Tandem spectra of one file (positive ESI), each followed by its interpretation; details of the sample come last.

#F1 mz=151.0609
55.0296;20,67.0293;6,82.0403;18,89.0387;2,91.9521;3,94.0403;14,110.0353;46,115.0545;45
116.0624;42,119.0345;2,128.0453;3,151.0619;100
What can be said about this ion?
The ion is C6H7N4O+. RT 2.1 min. CE 53.
Annotated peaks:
- 151.0619 precursor
- 110.0353 C4H4N3O+ (loss of C2H3N)
- 94.0403 C4H4N3+ (loss of C2H3NO)
- 82.0403 C3H4N3+ (loss of C3H3NO)
- 67.0293 C3H3N2+ (loss of C3H4N2O)
- 55.0296 C2H3N2+ (loss of C4H4N2O)

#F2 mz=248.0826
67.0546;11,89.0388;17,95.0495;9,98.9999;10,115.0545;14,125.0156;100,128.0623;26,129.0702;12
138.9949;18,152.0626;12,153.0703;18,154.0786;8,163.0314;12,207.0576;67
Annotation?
The ion is C14H15ClNO+. This ion alone may not settle the call. RT 2.1 min. CE 53.
Annotated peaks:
- 207.0576 C12H12ClO+ (loss of C2H3N)
- 163.0314 C10H8Cl+ (loss of C4H7NO)
- 153.0703 C12H9+ (loss of C2H6ClNO)
- 152.0626 C12H8+•
- 138.9949 C7H4ClO+
- 129.0702 C10H9+
- 128.0623 C10H8+•
- 125.0156 C7H6Cl+
- 115.0545 C9H7+
- 98.9999 C5H4Cl+
- 95.0495 C6H7O+
- 89.0388 C7H5+
- 67.0546 C5H7+

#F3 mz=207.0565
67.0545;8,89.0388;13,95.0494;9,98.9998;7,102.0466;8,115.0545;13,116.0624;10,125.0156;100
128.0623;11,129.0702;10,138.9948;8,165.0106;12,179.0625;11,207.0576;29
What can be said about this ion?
The ion is C12H12ClO+. RT 2.1 min. CE 53.
Annotated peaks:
- 207.0576 precursor
- 179.0625 C11H12Cl+ (loss of CO)
- 165.0106 C9H6ClO+ (loss of C3H6)
- 138.9948 C7H4ClO+ (loss of C5H8)
- 129.0702 C10H9+ (loss of C2H3ClO)
- 128.0623 C10H8+•
- 125.0156 C7H6Cl+ (loss of C5H6O)
- 116.0624 C9H8+•
- 115.0545 C9H7+ (loss of C3H5ClO)
- 98.9998 C5H4Cl+
- 95.0494 C6H7O+
- 89.0388 C7H5+
- 67.0545 C5H7+
Possible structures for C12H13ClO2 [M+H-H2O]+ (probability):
- 0.15 2-(2-chlorophenyl)-2-hydroxycyclohexan-1-one, O=C1CCCCC1(O)c1ccccc1Cl
- 0.85 something else

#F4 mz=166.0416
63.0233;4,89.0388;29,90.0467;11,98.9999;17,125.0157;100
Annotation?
The ion is C9H9ClN+. Class: Benzene and substituted derivatives. Possibly formed in the source. RT 2.1 min. CE 53.
Annotated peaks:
- 125.0157 C7H6Cl+ (loss of C2H3N)
- 98.9999 C5H4Cl+ (loss of C4H5N)
- 90.0467 C7H6+•
- 89.0388 C7H5+ (loss of C2H4ClN)
- 63.0233 C5H3+

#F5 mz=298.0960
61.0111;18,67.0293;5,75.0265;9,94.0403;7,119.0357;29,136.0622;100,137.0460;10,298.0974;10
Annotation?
[M+H]+ of 5'-methylthioadenosine (C11H15N5O3S); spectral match. CSCC1OC(n2cnc3c(N)ncnc32)C(O)C1O A positional isomer or stereoisomer could give the same spectrum. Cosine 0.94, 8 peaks. RT 2.1 min. CE 53.
Annotated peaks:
- 298.0974 precursor
- 137.0460 C5H5N4O+
- 136.0622 C5H6N5+ protonated adenine
- 119.0357 C5H3N4+
- 94.0403 C4H4N3+
- 75.0265 C3H7S+
- 67.0293 C3H3N2+
- 61.0111 C2H5S+

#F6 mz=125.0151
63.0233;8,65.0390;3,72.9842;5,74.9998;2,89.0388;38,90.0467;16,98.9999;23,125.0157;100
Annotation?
The ion is C7H6Cl+. RT 2.2 min. CE 53.
Annotated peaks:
- 125.0157 precursor
- 98.9999 C5H4Cl+ (loss of C2H2)
- 90.0467 C7H6+•
- 89.0388 C7H5+ (loss of HCl)
- 74.9998 C3H4Cl+ (loss of C4H2)
- 72.9842 C3H2Cl+ (loss of C4H4)
- 65.0390 C5H5+ (loss of C2HCl)
- 63.0233 C5H3+ (loss of C2H3Cl)

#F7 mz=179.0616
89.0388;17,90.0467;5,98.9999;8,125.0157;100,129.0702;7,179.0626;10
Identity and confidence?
The ion is C11H12Cl+. Class: Benzene and substituted derivatives. RT 2.2 min. CE 53.
Annotated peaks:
- 179.0626 precursor
- 129.0702 C10H9+ (loss of CH3Cl)
- 125.0157 C7H6Cl+ (loss of C4H6)
- 98.9999 C5H4Cl+ (loss of C6H8)
- 89.0388 C7H5+ (loss of C4H7Cl)

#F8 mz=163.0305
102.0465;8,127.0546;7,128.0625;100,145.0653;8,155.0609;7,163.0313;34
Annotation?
Likely formula C10H7Cl ([M+H]+, ion C10H8Cl+). RT 2.3 min. CE 53.
Annotated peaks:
- 163.0313 precursor
- 128.0625 C10H8+•
- 127.0546 C10H7+ (loss of HCl)
Possible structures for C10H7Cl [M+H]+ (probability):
- 0.30 1-Chloronaphthalene, Clc1cccc2ccccc12
- 0.10 2-Chloronaphthalene, Clc1ccc2ccccc2c1
- 0.60 something else

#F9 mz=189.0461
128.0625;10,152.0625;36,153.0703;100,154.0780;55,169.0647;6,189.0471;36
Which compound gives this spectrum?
The ion is C12H10Cl+. RT 2.4 min. CE 53.
Annotated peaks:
- 189.0471 precursor
- 154.0780 C12H10+•
- 153.0703 C12H9+ (loss of HCl)
- 128.0625 C10H8+•
Possible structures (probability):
- 0.14 1-(8-chloronaphthalen-1-yl)ethanol, CC(O)c1cccc2cccc(Cl)c12 as [M+H-H2O]+
- 0.05 Clc1ccc(-c2ccccc2)cc1 as [M+H]+
- 0.81 something else

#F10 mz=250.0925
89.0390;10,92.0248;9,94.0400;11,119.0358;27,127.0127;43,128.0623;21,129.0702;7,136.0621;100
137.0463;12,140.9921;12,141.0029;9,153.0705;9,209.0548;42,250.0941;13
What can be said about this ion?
Likely formula C10H11N5O3 ([M+H]+, ion C10H12N5O3+). Class: Imidazopyrimidines. RT 2.4 min. CE 53.
Annotated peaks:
- 250.0941 precursor
- 209.0548 C7H7N5O3+•
- 137.0463 C5H5N4O+
- 136.0621 C5H6N5+
- 119.0358 C5H3N4+
- 94.0400 C4H4N3+
- 92.0248 C4H2N3+
- 89.0390 C7H5+
Possible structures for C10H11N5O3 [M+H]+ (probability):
- 0.13 Nc1ncnc2c1ncn2C1C=C(O)C(CO)O1 (in silico)
- 0.11 Nc1ncnc2c1ncn2C1OC(CO)C=C1O
- 0.07 Nc1ncnc2c1ncn2C1OC(CO)C2OC21
- 0.69 something else

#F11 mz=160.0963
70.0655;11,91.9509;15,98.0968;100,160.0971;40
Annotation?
The ion is C7H14NO3+. RT 2.4 min. CE 53.
Annotated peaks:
- 160.0971 precursor
- 98.0968 C6H12N+ (loss of CH2O3)
- 70.0655 C4H8N+ (loss of C3H6O3)

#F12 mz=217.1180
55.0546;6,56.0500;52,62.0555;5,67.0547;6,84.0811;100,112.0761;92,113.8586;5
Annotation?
Likely formula C9H16N2O4 ([M+H]+, ion C9H17N2O4+). Class: Carboxylic acids and derivatives. RT 2.5 min. CE 53.
Annotated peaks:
- 112.0761 C6H10NO+
- 84.0811 C5H10N+
- 67.0547 C5H7+
- 56.0500 C3H6N+
- 55.0546 C4H7+
Possible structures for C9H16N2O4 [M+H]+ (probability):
- 0.15 2-acetamido-6-formamidohexanoic acid, CC(=O)NC(CCCCNC=O)C(=O)O (in silico)
- 0.03 2,5-Bis(acetylamino)pentanoic acid, CC(=O)NCCCC(NC(C)=O)C(=O)O
- 0.03 6-acetamido-2-formamidohexanoic acid, CC(=O)NCCCCC(NC=O)C(=O)O
- 0.79 something else

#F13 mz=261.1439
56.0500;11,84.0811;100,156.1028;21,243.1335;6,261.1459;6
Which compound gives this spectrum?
The ion is C11H21N2O5+. Class: Carboxylic acids and derivatives. RT 2.5 min. CE 53.
Annotated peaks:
- 261.1459 precursor
- 156.1028 C8H14NO2+
- 84.0811 C5H10N+
- 56.0500 C3H6N+
Possible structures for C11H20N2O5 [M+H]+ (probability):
- 0.12 CC(=O)NC(CCCCNC(C)C(=O)O)C(=O)O
- 0.88 something else

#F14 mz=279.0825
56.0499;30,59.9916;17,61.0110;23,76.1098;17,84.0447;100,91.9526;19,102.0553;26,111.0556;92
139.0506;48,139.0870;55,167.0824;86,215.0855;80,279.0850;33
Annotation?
Formula C10H18N2O3S2 ([M+H]+), rings plus double bonds: 3. No structure assigned. RT 2.5 min. CE 53.
Annotated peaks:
- 279.0850 precursor
- 215.0855 C9H15N2O2S+ (loss of CH4OS)
- 167.0824 C8H11N2O2+
- 139.0870 C7H11N2O+
- 139.0506 C6H7N2O2+
- 111.0556 C5H7N2O+
- 102.0553 C4H8NO2+
- 84.0447 C4H6NO+
- 61.0110 C2H5S+
- 56.0499 C3H6N+

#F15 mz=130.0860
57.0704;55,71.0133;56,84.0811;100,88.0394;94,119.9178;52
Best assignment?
The ion is C6H12NO2+. Class: Carboxylic acids and derivatives. RT 2.5 min. CE 53.
Annotated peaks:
- 88.0394 C3H6NO2+ (loss of C3H6)
- 84.0811 C5H10N+ (loss of CH2O2)
- 71.0133 C3H3O2+ (loss of C3H9N)
- 57.0704 C4H9+ (loss of C2H3NO2)

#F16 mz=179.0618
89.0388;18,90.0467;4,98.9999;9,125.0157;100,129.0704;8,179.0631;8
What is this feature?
The ion is C11H12Cl+. Class: Benzene and substituted derivatives. RT 2.6 min. CE 53.
Annotated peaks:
- 179.0631 precursor
- 129.0704 C10H9+ (loss of CH3Cl)
- 125.0157 C7H6Cl+ (loss of C4H6)
- 98.9999 C5H4Cl+ (loss of C6H8)
- 89.0388 C7H5+ (loss of C4H7Cl)

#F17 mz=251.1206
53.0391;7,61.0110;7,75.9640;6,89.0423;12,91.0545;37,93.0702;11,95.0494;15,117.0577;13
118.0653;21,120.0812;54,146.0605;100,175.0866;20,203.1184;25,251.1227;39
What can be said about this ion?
The ion is C13H19N2OS+. RT 2.6 min. CE 53.
Annotated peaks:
- 251.1227 precursor
- 203.1184 C12H15N2O+ (loss of CH4S)
- 175.0866 C10H11N2O+ (loss of C3H8S)
- 146.0605 C9H8NO+
- 120.0812 C8H10N+
- 118.0653 C8H8N+
- 117.0577 C8H7N+•
- 95.0494 C6H7O+
- 93.0702 C7H9+
- 91.0545 C7H7+
- 89.0423 C4H9S+
- 61.0110 C2H5S+
- 53.0391 C4H5+

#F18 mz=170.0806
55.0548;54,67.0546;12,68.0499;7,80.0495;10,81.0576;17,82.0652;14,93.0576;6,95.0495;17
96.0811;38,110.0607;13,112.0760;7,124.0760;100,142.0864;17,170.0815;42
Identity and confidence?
The ion is C8H12NO3+. RT 2.7 min. CE 53.
Annotated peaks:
- 170.0815 precursor
- 142.0864 C7H12NO2+ (loss of CO)
- 124.0760 C7H10NO+ (loss of CH2O2)
- 112.0760 C6H10NO+ (loss of C2H2O2)
- 110.0607 C6H8NO+ (loss of C2H4O2)
- 96.0811 C6H10N+ (loss of C2H2O3)
- 95.0495 C6H7O+ (loss of C2H5NO2)
- 82.0652 C5H8N+ (loss of C3H4O3)
- 80.0495 C5H6N+ (loss of C3H6O3)
- 68.0499 C4H6N+
- 67.0546 C5H7+
- 55.0548 C4H7+

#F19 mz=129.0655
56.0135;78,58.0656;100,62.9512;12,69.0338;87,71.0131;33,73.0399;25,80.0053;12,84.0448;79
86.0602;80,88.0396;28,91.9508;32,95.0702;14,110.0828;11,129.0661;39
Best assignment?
Formula C5H8N2O2, ion [M+H]+. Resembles 5,6-dihydro thymine (CC1CNC(=O)NC1=O) but not peak for peak; possibly an isomer. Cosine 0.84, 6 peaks. RT 2.7 min. CE 53.
Annotated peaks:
- 129.0661 precursor
- 86.0602 C4H8NO+ (loss of HNCO)
- 84.0448 C4H6NO+ (loss of CH3NO)
- 73.0399 C2H5N2O+ (loss of C3H4O)
- 69.0338 C4H5O+ (loss of CH4N2O)
- 58.0656 C3H8N+ (loss of C2HNO2)
- 56.0135 C2H2NO+ (loss of C3H7NO)

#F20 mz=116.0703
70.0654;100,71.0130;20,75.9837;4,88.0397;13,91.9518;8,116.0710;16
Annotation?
Likely formula C5H9NO2 ([M+H]+, ion C5H10NO2+). RT 2.8 min. CE 53.
Annotated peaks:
- 116.0710 precursor
- 88.0397 C3H6NO2+ (loss of C2H4)
- 71.0130 C3H3O2+ (loss of C2H7N)
- 70.0654 C4H8N+ (loss of CH2O2)
Possible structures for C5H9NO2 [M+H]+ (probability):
- 0.41 Proline, O=C(O)C1CCCN1
- 0.59 something else

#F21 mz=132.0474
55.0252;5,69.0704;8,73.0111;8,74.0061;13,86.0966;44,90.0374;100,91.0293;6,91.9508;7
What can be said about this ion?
The ion is C5H10NOS+. RT 2.8 min. CE 53.
Annotated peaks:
- 90.0374 C3H8NS+ (loss of C2H2O)
- 74.0061 C2H4NS+ (loss of C3H6O)
- 73.0111 C3H5S+ (loss of C2H5NO)
- 69.0704 C5H9+ (loss of HNOS)
Possible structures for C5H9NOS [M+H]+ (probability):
- 0.35 N-(2-methylsulfanylethenyl)acetamide, CSC=CNC(C)=O
- 0.65 something else

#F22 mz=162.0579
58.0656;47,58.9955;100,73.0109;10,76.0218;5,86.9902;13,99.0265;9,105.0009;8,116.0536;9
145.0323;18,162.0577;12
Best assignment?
The ion is C6H12NO2S+. Class: Carboxylic acids and derivatives. RT 2.8 min. CE 53.
Annotated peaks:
- 162.0577 precursor
- 145.0323 C6H9O2S+ (loss of NH3)
- 116.0536 C5H10NS+ (loss of CH2O2)
- 105.0009 C3H5O2S+ (loss of C3H7N)
- 99.0265 C5H7S+ (loss of CH5NO2)
- 86.9902 C3H3OS+ (loss of C3H9NO)
- 76.0218 C2H6NS+ (loss of C4H6O2)
- 73.0109 C3H5S+ (loss of C3H7NO2)
- 58.9955 C2H3S+
- 58.0656 C3H8N+

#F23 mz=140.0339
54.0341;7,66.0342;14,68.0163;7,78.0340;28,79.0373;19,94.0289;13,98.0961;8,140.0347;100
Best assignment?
The ion is C6H6NO3+. RT 2.8 min. CE 53.
Annotated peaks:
- 140.0347 precursor
- 94.0289 C5H4NO+ (loss of CH2O2)
- 78.0340 C5H4N+ (loss of CH2O3)
- 66.0342 C4H4N+ (loss of C2H2O3)
- 54.0341 C3H4N+ (loss of C3H2O3)

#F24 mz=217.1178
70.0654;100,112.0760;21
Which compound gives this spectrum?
C9H16N2O4, [M+H]+: 2,5-Bis(acetylamino)pentanoic acid or an isomer (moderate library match). O=C(O)C(CCCNC(C)=O)NC(C)=O. Class: Carboxylic acids and derivatives. RT 2.9 min. CE 53.
Annotated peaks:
- 112.0760 C6H10NO+
- 70.0654 C4H8N+

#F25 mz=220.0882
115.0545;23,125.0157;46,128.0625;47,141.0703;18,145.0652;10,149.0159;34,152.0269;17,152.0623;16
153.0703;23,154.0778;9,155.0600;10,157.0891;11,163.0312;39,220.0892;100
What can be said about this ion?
The ion is C13H15ClN+. Class: Benzene and substituted derivatives. RT 2.9 min. CE 53.
Annotated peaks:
- 220.0892 precursor
- 163.0312 C10H8Cl+ (loss of C3H7N)
- 157.0891 C11H11N+•
- 154.0778 C12H10+•
- 152.0269 C8H7ClN+ (loss of C5H8)
- 149.0159 C9H6Cl+ (loss of C4H9N)
- 141.0703 C11H9+ (loss of C2H6ClN)
- 128.0625 C10H8+•
- 125.0157 C7H6Cl+ (loss of C6H9N)
- 115.0545 C9H7+

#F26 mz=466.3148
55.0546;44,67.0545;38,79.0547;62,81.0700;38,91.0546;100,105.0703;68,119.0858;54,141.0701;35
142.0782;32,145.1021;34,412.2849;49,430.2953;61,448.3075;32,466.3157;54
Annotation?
The ion is C26H44NO6+. Class: Steroids and steroid derivatives. RT 2.9 min. CE 53.
Annotated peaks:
- 466.3157 precursor
- 448.3075 C26H42NO5+ (loss of H2O)
- 430.2953 C26H40NO4+ (loss of 2 H2O)
- 412.2849 C26H38NO3+ (loss of 3 H2O)
- 145.1021 C11H13+
- 142.0782 C11H10+•
- 141.0701 C11H9+
- 119.0858 C9H11+
- 105.0703 C8H9+
- 91.0546 C7H7+
- 81.0700 C6H9+
- 79.0547 C6H7+
- 67.0545 C5H7+
- 55.0546 C4H7+

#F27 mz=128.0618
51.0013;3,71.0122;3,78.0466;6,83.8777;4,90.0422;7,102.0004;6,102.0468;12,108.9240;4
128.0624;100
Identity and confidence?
No confident match or formula. RT 3.0 min. CE 53.

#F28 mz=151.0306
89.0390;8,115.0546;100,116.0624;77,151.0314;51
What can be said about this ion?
The ion is C9H8Cl+. RT 3.1 min. CE 53.
Annotated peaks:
- 151.0314 precursor
- 116.0624 C9H8+•
- 115.0546 C9H7+ (loss of HCl)
- 89.0390 C7H5+ (loss of C2H3Cl)

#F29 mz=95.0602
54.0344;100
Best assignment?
The ion is C5H7N2+. RT 3.1 min. CE 53.
Annotated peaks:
- 54.0344 C3H4N+ (loss of C2H3N)

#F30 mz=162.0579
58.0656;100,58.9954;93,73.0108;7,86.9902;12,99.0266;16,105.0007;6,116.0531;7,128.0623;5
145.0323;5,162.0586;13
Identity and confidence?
Likely formula C6H11NO2S ([M+H]+, ion C6H12NO2S+). RT 3.2 min. CE 53.
Annotated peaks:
- 162.0586 precursor
- 145.0323 C6H9O2S+ (loss of NH3)
- 116.0531 C5H10NS+ (loss of CH2O2)
- 105.0007 C3H5O2S+ (loss of C3H7N)
- 99.0266 C5H7S+ (loss of CH5NO2)
- 86.9902 C3H3OS+ (loss of C3H9NO)
- 73.0108 C3H5S+ (loss of C3H7NO2)
- 58.9954 C2H3S+
- 58.0656 C3H8N+
Possible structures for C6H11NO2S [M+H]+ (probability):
- 0.29 CC1(C)NC(C(=O)O)CS1
- 0.24 2-ethyl-1,3-thiazolidine-4-carboxylic acid, CCC1NC(C(=O)O)CS1
- 0.04 6-methylthiomorpholine-3-carboxylic acid, CC1CNC(C(=O)O)CS1
- 0.43 something else

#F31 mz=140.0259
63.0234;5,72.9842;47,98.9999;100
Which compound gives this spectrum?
Ion formula probably C7H7ClN+. RT 3.2 min. CE 53.
Annotated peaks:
- 98.9999 C5H4Cl+ (loss of C2H3N)
- 72.9842 C3H2Cl+ (loss of C4H5N)
- 63.0234 C5H3+ (loss of C2H4ClN)

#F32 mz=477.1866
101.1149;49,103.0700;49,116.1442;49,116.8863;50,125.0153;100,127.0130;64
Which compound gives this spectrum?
No confident match or formula. RT 3.2 min. CE 53.

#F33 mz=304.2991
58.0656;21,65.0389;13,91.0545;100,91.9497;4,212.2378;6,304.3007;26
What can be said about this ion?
Benzododecinium, CCCCCCCCCCCC[N+](C)(C)Cc1ccccc1 or a close isomer (C21H38N, [M]+). Class: Benzene and substituted derivatives. RT 3.2 min. CE 53.
Annotated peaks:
- 304.3007 precursor
- 212.2378 C14H30N+ (loss of C7H8)
- 91.0545 C7H7+
- 65.0389 C5H5+
- 58.0656 C3H8N+
Possible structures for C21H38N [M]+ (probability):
- 0.96 Benzododecinium, CCCCCCCCCCCC[N+](C)(C)Cc1ccccc1
- 0.04 something else

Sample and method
Organism or sample type: Rattus norvegicus
Instrument: Thermo Q Exactive Orbitrap
This injection: dose: 15 mg/kg/day; treatment: fluoxetine; material: serum; health: control (group housed); time: 3 weeks treatment; chromatography: HILIC; SeQuant ZIC-HILIC (150 x 2.1mm,5um)
Data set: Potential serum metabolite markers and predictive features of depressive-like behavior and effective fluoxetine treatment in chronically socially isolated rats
